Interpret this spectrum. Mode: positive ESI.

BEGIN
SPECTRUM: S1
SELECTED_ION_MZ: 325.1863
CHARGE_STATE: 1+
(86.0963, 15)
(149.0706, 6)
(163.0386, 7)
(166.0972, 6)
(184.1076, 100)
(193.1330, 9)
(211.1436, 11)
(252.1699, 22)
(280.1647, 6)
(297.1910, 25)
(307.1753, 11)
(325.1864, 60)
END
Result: C15H25N4O4+; most likely C15H24N4O4 as [M+H]+. No structure assigned. Likely class: Carboxylic acids and derivatives. RT = 2.0 min.
Peak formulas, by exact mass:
  86.0963 = C5H12N+
  149.0706 = C8H9N2O+
  163.0386 = C9H7O3+
  166.0972 = C8H12N3O+
  184.1076 = C8H14N3O2+
  193.1330 = C11H17N2O+
  211.1436 = C11H19N2O2+
  252.1699 = C13H22N3O2+ (loss of C2H3NO2)
  280.1647 = C14H22N3O3+ (loss of CH3NO)
  297.1910 = C14H25N4O3+ (loss of CO)
  307.1753 = C15H23N4O3+ (loss of H2O)
  325.1864 = precursor

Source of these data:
MS platform: Q Exactive
Extract: methanol-water (1:1)
Material: coffee stain extract
Run type: standard
Method: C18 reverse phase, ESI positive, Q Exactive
Data set: phase2 1000 teeth
MassIVE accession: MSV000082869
